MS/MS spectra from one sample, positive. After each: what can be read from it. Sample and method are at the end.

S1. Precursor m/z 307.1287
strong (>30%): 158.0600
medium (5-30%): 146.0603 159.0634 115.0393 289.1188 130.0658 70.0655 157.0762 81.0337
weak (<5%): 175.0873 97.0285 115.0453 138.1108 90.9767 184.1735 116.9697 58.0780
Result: Best ion formula, uncertain: C15H19N2O5+. RT = 0.9 min

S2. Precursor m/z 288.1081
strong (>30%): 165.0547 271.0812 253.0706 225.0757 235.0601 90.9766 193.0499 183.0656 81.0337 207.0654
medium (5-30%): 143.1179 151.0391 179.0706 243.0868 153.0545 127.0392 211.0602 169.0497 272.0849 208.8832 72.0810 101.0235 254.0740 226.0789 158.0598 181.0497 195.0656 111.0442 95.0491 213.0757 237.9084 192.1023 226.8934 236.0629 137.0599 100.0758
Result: Ion formula C12H18NO7+; adduct and structure open. RT = 0.9 min

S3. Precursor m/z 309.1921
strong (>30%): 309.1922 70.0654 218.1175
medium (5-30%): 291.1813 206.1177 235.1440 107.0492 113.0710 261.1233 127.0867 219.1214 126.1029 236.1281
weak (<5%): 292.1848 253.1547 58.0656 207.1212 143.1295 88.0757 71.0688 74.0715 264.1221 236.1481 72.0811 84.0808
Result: Best ion formula, uncertain: C15H25N4O3+. This ion alone may not settle the call. RT = 1.0 min

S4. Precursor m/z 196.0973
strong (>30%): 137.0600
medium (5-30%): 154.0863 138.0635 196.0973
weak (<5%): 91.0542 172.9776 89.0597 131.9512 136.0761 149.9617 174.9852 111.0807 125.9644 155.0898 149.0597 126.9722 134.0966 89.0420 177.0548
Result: C10H13NO3, seen as [M+H]+; assigned to N-Acetyldopamine, CC(=O)NCCc1ccc(O)c(O)c1. RT = 1.1 min.
Possible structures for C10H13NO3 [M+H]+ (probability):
  N-Acetyldopamine, CC(=O)NCCc1ccc(O)c(O)c1, p=0.98
  none of these, p=0.02

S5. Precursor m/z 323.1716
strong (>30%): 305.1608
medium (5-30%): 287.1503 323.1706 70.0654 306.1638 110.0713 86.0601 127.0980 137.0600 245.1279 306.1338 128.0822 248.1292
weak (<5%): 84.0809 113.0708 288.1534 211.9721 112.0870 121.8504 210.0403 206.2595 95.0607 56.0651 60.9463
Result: Ion formula C15H23N4O4+; adduct and structure open. RT = 1.1 min

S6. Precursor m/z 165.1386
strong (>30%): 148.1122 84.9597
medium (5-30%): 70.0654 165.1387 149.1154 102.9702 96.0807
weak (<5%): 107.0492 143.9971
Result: Ion formula C10H17N2+; adduct and structure open. RT = 1.1 min.
Possible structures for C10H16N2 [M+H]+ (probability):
  2-(1-methylpyrrol-2-yl)piperidine, Cn1cccc1C1CCCCN1, p=0.14
  none of these, p=0.86

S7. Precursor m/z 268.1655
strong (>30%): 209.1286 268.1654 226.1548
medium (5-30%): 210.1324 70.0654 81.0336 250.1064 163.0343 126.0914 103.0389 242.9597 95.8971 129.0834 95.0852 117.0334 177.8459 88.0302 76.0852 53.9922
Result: C13H22N3O3+; most likely C13H21N3O3 as [M+H]+. No structure assigned. RT = 1.2 min

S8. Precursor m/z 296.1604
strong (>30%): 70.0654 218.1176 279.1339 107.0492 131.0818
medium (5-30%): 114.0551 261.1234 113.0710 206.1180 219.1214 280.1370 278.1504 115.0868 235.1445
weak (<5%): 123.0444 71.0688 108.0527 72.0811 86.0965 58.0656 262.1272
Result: Ion formula C14H22N3O4+; adduct and structure open. RT = 1.3 min

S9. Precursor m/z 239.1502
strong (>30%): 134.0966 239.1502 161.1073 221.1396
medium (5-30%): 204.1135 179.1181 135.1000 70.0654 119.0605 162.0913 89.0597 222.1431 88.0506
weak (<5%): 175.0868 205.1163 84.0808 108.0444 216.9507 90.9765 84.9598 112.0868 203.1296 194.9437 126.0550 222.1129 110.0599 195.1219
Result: Ion formula C11H19N4O2+; adduct and structure open. RT = 1.4 min

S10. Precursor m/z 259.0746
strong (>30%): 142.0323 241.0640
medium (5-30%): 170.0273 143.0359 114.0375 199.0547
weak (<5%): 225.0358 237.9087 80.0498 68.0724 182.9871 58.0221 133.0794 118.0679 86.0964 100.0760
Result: C10H15N2O4S+; most likely C10H14N2O4S as [M+H]+. No structure assigned. Class: Carboxylic acids and derivatives. RT = 1.4 min

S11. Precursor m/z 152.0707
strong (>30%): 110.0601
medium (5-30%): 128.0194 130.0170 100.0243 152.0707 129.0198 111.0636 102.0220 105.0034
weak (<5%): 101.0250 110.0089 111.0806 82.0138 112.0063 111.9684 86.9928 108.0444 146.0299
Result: Ion formula C8H10NO2+; adduct and structure open. Class: Phenols. Possibly formed in the source. RT = 1.6 min

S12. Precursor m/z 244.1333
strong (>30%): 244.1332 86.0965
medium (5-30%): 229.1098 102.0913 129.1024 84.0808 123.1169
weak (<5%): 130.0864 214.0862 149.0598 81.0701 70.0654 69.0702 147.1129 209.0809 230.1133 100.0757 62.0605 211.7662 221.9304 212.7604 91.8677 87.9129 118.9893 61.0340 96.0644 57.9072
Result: Ion formula C15H18NO2+; adduct and structure open. RT = 1.7 min.
Possible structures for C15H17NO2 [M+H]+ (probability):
  4-methoxy-N-(4-methoxyphenyl)-N-methylaniline, COc1ccc(N(C)c2ccc(OC)cc2)cc1, p=0.10
  5,8-dimethoxy-1,2,3,4-tetrahydroacridine, COc1ccc(OC)c2nc3c(cc12)CCCC3, p=0.08
  none of these, p=0.82

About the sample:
Organism or sample type: Homo sapiens
Instrument: Q Exactive
Preparation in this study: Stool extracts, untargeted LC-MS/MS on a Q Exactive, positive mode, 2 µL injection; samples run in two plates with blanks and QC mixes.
Clinical group: schizophrenia
Method: positive mode, Q Exactive
Material: stool
Project: Schizophrenia and aging study
